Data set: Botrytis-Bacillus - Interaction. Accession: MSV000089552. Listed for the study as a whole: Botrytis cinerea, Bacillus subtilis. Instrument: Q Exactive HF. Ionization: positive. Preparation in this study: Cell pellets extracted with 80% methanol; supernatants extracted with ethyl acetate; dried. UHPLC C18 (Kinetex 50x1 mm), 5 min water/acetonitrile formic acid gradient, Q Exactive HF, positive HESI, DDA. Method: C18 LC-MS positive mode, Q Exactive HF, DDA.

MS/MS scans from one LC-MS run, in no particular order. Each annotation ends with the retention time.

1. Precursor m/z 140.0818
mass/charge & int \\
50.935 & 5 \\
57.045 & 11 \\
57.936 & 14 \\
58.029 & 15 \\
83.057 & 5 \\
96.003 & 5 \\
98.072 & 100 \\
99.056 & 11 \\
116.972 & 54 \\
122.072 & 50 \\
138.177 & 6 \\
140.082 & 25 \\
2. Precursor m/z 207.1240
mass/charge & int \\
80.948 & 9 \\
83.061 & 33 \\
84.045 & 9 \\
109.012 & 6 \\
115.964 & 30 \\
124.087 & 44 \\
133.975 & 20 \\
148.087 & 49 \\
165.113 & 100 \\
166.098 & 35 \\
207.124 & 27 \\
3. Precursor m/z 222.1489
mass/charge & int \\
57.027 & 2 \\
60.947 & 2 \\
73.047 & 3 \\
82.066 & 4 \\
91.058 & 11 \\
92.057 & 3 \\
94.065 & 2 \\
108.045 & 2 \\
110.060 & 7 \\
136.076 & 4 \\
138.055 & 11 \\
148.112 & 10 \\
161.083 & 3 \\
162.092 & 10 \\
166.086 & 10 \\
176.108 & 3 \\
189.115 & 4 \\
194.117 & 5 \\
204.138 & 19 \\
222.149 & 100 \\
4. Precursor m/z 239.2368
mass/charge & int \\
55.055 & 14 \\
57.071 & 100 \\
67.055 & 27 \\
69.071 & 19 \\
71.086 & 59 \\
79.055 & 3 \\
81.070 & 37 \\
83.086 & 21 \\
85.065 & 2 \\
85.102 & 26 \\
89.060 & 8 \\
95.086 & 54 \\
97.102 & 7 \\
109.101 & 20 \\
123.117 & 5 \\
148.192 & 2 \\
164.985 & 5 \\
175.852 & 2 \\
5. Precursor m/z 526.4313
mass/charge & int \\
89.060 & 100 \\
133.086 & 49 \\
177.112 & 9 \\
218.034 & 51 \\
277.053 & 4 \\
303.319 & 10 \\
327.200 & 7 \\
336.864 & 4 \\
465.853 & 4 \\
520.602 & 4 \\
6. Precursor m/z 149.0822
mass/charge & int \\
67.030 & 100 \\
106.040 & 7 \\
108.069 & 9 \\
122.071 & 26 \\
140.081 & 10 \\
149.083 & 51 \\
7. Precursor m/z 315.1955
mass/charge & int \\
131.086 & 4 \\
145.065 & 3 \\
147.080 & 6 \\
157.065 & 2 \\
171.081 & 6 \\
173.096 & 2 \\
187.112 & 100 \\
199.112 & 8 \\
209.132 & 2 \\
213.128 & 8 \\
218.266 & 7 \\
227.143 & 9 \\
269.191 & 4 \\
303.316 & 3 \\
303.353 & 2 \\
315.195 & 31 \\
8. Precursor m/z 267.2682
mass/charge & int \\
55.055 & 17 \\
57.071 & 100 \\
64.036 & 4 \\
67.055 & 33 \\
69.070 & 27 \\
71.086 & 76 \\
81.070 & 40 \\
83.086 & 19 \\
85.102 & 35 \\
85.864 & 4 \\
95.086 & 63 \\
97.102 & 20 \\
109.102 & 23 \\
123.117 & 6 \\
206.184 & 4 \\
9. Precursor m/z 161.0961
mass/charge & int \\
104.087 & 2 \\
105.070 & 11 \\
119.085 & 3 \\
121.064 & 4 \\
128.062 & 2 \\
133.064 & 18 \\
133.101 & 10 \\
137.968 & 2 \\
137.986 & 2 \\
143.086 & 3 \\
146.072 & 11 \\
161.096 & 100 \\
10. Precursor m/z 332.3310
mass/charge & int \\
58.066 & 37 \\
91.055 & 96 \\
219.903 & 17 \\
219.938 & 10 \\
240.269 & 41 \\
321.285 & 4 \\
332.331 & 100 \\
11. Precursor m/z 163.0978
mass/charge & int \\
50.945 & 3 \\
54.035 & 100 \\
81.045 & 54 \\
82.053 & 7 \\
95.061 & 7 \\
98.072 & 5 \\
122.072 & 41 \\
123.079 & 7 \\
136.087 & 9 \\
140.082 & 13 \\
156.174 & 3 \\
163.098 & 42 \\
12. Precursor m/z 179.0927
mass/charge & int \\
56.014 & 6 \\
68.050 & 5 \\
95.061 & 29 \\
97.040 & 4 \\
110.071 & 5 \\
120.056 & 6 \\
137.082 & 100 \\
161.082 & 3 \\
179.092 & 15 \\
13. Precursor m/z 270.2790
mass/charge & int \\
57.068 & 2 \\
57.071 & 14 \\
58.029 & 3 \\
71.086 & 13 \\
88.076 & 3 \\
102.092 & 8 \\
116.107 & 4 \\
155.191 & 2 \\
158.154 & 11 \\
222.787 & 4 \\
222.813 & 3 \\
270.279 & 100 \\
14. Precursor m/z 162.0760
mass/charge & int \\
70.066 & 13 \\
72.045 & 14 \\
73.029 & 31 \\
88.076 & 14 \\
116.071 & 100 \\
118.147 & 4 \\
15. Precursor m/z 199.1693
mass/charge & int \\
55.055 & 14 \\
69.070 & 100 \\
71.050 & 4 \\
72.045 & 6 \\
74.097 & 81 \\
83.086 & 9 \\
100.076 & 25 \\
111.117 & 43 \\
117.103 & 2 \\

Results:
1 (140.0818): C6H10N3O+; most likely C6H9N3O as [M+H]+. No structure assigned. RT = 6.5 min
2 (207.1240): Composition C10H15N4O+; not identified further. RT = 6.4 min
3 (222.1489): Composition C13H20NO2+; not identified further. RT = 5.1 min
4 (239.2368): Composition C16H31O+; not identified further. RT = 6.1 min
5 (526.4313): C27H60NO8+; most likely C27H56O8 as [M+NH4]+. No structure assigned. RT = 6.0 min.
Possible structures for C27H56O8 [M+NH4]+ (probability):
CCCCCCCCCCCCCOCCOCCOCCOCCOCCOCCOCCO (0.19)
CCCCCCCCCCCC(C)OCCOCCOCCOCCOCCOCCOCCO (in silico) (0.10)
something else (0.71)
6 (149.0822): Composition C7H9N4+; not identified further. RT = 8.0 min
7 (315.1955): [M+H]+ of 1,4a-dimethyl-9-oxo-7-propan-2-yl-3,4,10,10a-tetrahydro-2H-phenanthrene-1-carboxylic acid (C20H26O3); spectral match. CC(C)c1ccc2c(c1)C(=O)CC1C(C)(C(=O)O)CCCC21C. RT = 5.5 min
8 (267.2682): Composition C18H35O+; not identified further. RT = 6.3 min
9 (161.0961): Composition C11H13O+; not identified further. RT = 5.8 min
10 (332.3310): Benzyl-dimethyl-tetradecylammonium, CCCCCCCCCCCCCC[N+](C)(C)Cc1ccccc1 or a close isomer (C23H42N, [M]+). RT = 5.4 min.
Possible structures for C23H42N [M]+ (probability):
Benzyl-dimethyl-tetradecylammonium, CCCCCCCCCCCCCC[N+](C)(C)Cc1ccccc1 (0.95)
something else (0.05)
11 (163.0978): Composition C8H11N4+; not identified further. RT = 7.5 min
12 (179.0927): Composition C8H11N4O+; not identified further. RT = 8.0 min
13 (270.2790): C17H36NO+; most likely C17H35NO as [M+H]+. No structure assigned. RT = 6.2 min.
Possible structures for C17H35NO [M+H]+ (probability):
N-octylnonanamide, CCCCCCCCNC(=O)CCCCCCCC (0.30)
something else (0.70)
14 (162.0760): C6H12NO4+; most likely C6H11NO4 as [M+H]+. No structure assigned. RT = 6.3 min
15 (199.1693): C12H23O2+; most likely C12H22O2 as [M+H]+. No structure assigned. RT = 6.0 min
